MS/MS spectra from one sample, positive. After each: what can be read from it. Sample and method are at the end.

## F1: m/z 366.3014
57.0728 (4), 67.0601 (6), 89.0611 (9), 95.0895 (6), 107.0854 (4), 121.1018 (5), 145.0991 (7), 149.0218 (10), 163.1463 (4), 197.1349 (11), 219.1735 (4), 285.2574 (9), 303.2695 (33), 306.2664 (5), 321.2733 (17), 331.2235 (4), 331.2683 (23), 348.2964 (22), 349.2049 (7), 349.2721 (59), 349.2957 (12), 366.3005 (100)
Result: Ion formula C22H40NO3+; adduct and structure open. Estimated probability 0.91. Retention 1.3 min.
Fragment ions: 366.3005 = C22H40NO3+ (precursor); 349.2721 = C22H37O3+ (NH3 lost); 303.2695 = C21H35O+ (CH5NO2 lost); 285.2574 = C21H33+ (CH7NO3 lost); 219.1735 = C15H23O+; 121.1018 = C9H13+; 107.0854 = C8H11+
Candidates for C22H36O3 [M+NH4]+, with the chance of each: 0.11 Anacardic acid, CCCCCCCCCCCCCCCc1cccc(O)c1C(=O)O; 0.89 other

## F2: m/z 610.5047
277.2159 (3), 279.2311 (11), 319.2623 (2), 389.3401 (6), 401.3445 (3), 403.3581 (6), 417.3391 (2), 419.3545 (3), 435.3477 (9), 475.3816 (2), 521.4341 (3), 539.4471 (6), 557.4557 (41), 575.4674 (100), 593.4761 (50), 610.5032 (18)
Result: Likely formula C36H64O6 ([M+NH4]+, ion C36H68NO6+). Estimated probability 0.98. Retention 2.0 min.
Fragment ions: 610.5032 = C36H68NO6+ (precursor); 593.4761 = C36H65O6+ (NH3 lost); 575.4674 = C36H63O5+ (H2O + NH3 lost); 557.4557 = C36H61O4+ (2 H2O + NH3 lost); 539.4471 = C36H59O3+ (H9NO3 lost); 435.3477 = C27H47O4+; 403.3581 = C27H47O2+; 389.3401 = C26H45O2+; 279.2311 = C18H31O2+

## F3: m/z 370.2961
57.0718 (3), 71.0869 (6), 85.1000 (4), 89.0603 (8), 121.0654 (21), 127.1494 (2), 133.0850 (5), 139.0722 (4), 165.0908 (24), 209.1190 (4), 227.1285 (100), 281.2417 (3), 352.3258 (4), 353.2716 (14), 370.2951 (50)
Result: Likely formula C21H36O4 ([M+NH4]+, ion C21H40NO4+). Estimated probability 0.99. Retention 1.6 min.
Fragment ions: 370.2951 = C21H40NO4+ (precursor); 353.2716 = C21H37O4+ (NH3 lost); 227.1285 = C12H19O4+; 165.0908 = C10H13O2+; 121.0654 = C8H9O+; 71.0869 = C5H11+
Candidates for C21H36O4 [M+NH4]+, with the chance of each: 0.43 CCCCCCC(C)(C)c1ccc(OCCOCCOCCO)cc1; 0.03 2-[2-[2-(4-nonylphenoxy)ethoxy]ethoxy]ethanol, CCCCCCCCCc1ccc(OCCOCCOCCO)cc1; 0.54 other

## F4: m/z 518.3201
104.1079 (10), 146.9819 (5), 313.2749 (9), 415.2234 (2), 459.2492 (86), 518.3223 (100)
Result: LPC 16:0, C24H50NO7P, [M+Na]+ (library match). (lysophosphatidylcholine). Retention 1.7 min.
Fragment ions: 518.3223 = C24H50NNaO7P+ (precursor); 459.2492 = C21H41NaO7P+ (C3H9N lost); 313.2749 = C19H37O3+; 146.9819 = C2H5NaO4P+; 104.1079 = C5H14NO+

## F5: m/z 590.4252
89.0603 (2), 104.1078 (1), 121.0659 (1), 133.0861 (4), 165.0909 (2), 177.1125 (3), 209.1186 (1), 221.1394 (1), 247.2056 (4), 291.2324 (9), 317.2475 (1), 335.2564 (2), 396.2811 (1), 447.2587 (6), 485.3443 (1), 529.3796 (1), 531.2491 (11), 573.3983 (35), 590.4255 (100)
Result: Likely formula C31H56O9 ([M+NH4]+, ion C31H60NO9+). Class: Phenol ethers. Estimated probability 0.94. Retention 1.4 min.
Fragment ions: 590.4255 = C31H60NO9+ (precursor); 573.3983 = C31H57O9+ (NH3 lost); 447.2587 = C22H39O9+; 291.2324 = C19H31O2+; 247.2056 = C17H27O+; 165.0909 = C10H13O2+
Candidates for C31H56O9 [M+NH4]+, with the chance of each: 0.43 CCCCCCCCCc1ccc(OCCOCCOCCOCCOCCOCCOCCOCCO)cc1; 0.11 CCCCCCC(C)(C)c1ccc(OCCOCCOCCOCCOCCOCCOCCOCCO)cc1; 0.04 CCCCC(CCCC)c1ccc(OCCOCCOCCOCCOCCOCCOCCOCCO)cc1; 0.04 CCC(C)CCC(CC)c1ccc(OCCOCCOCCOCCOCCOCCOCCOCCO)cc1; 0.38 other

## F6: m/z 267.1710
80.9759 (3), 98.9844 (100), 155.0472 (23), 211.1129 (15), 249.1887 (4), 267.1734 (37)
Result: [M+H]+ of C12H27O4P: Tributyl phosphate, CCCCOP(=O)(OCCCC)OCCCC. Class: Organic phosphoric acids and derivatives. Estimated probability 0.92. Retention 1.2 min.
Fragment ions: 267.1734 = C12H28O4P+ (precursor); 155.0472 = C4H12O4P+; 98.9844 = H4O4P+
Candidates for C12H27O4P [M+H]+, with the chance of each: 0.92 Tributyl phosphate, CCCCOP(=O)(OCCCC)OCCCC; 0.08 other

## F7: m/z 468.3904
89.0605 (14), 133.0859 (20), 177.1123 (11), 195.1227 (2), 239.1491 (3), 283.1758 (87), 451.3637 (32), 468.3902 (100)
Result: Likely formula C24H50O7 ([M+NH4]+, ion C24H54NO7+). Class: Organooxygen compounds. Estimated probability 0.98. Retention 1.8 min.
Fragment ions: 468.3902 = C24H54NO7+ (precursor); 451.3637 = C24H51O7+ (NH3 lost); 283.1758 = C12H27O7+
Candidates for C24H50O7 [M+NH4]+, with the chance of each: 0.45 Hexaethylene glycol monododecyl ether, CCCCCCCCCCCCOCCOCCOCCOCCOCCOCCO; 0.04 CCCCCCCCCCC(C)OCCOCCOCCOCCOCCOCCO (in silico); 0.03 CCCCCCCC(CCCC)OCCOCCOCCOCCOCCOCCO; 0.48 other

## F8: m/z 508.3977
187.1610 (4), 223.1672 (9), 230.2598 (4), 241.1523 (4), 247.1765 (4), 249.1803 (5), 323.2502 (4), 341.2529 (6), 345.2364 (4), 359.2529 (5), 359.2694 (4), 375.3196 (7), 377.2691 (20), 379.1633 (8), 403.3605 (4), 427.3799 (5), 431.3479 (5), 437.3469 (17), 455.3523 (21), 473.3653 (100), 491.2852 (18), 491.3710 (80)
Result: Likely formula C30H50O5 ([M+NH4]+, ion C30H54NO5+). Estimated probability 0.94. Retention 1.2 min.
Fragment ions: 491.3710 = C30H51O5+ (NH3 lost); 473.3653 = C30H49O4+ (H2O + NH3 lost); 455.3523 = C30H47O3+ (2 H2O + NH3 lost); 427.3799 = C26H51O4+ (C4H3NO lost); 403.3605 = C27H47O2+; 377.2691 = C23H37O4+

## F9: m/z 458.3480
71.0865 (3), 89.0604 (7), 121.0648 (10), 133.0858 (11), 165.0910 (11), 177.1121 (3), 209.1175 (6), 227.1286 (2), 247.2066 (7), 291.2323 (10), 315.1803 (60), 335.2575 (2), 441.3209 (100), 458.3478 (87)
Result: Likely formula C25H44O6 ([M+NH4]+, ion C25H48NO6+). Estimated probability 0.99. Retention 1.6 min.
Fragment ions: 458.3478 = C25H48NO6+ (precursor); 441.3209 = C25H45O6+ (NH3 lost); 315.1803 = C16H27O6+; 247.2066 = C17H27O+; 209.1175 = C12H17O3+; 165.0910 = C10H13O2+; 121.0648 = C8H9O+
Candidates for C25H44O6 [M+NH4]+, with the chance of each: 0.50 CCCCCCC(C)(C)c1ccc(OCCOCCOCCOCCOCCO)cc1; 0.06 CCCCCCCCCc1ccc(OCCOCCOCCOCCOCCO)cc1; 0.04 CCC(C)CCC(CC)c1ccc(OCCOCCOCCOCCOCCO)cc1; 0.04 CCCCCC(C)(CC)c1ccc(OCCOCCOCCOCCOCCO)cc1; 0.36 other

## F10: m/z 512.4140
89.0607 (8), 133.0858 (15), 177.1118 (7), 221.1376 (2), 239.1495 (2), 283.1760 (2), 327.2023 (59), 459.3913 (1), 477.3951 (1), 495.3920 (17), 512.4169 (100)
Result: Likely formula C26H54O8 ([M+NH4]+, ion C26H58NO8+). Class: Organooxygen compounds. Estimated probability 0.97. Retention 1.7 min.
Fragment ions: 512.4169 = C26H58NO8+ (precursor); 495.3920 = C26H55O8+ (NH3 lost); 327.2023 = C14H31O8+; 283.1760 = C12H27O7+; 177.1118 = C8H17O4+; 133.0858 = C6H13O3+; 89.0607 = C4H9O2+
Candidates for C26H54O8 [M+NH4]+, with the chance of each: 0.18 Dodecylheptaglycol, CCCCCCCCCCCCOCCOCCOCCOCCOCCOCCOCCO; 0.07 CCCCCCCCCCC(C)OCCOCCOCCOCCOCCOCCOCCO (in silico); 0.06 CCCCCCCC(CCCC)OCCOCCOCCOCCOCCOCCOCCO; 0.69 other

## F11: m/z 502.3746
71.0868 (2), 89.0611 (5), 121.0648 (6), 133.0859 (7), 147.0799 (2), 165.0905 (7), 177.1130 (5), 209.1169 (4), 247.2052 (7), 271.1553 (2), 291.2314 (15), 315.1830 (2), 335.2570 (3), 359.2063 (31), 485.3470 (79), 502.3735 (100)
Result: Likely formula C27H48O7 ([M+NH4]+, ion C27H52NO7+). Estimated probability 0.90. Retention 1.6 min.
Fragment ions: 502.3735 = C27H52NO7+ (precursor); 485.3470 = C27H49O7+ (NH3 lost); 359.2063 = C18H31O7+; 247.2052 = C17H27O+; 209.1169 = C12H17O3+; 165.0905 = C10H13O2+; 121.0648 = C8H9O+
Candidates for C27H48O7 [M+NH4]+, with the chance of each: 0.13 CCCCCCC(C)(C)c1ccc(OCCOCCOCCOCCOCCOCCO)cc1; 0.12 CCCCCCCCCc1ccc(OCCOCCOCCOCCOCCOCCO)cc1; 0.75 other

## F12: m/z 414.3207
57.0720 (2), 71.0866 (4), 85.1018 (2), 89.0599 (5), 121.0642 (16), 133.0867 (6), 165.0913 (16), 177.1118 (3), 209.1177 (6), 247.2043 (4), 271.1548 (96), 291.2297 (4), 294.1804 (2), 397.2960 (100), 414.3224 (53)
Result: Ion formula C23H44NO5+; adduct and structure open. Estimated probability 1.00. Retention 1.7 min.
Fragment ions: 414.3224 = C23H44NO5+ (precursor); 397.2960 = C23H41O5+ (NH3 lost); 271.1548 = C14H23O5+; 209.1177 = C12H17O3+; 165.0913 = C10H13O2+; 121.0642 = C8H9O+; 71.0866 = C5H11+

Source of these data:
Species: Homo sapiens
Run details: method: positive mode QTOF; clinical group: bipolar disorder; material: fasted plasma
Data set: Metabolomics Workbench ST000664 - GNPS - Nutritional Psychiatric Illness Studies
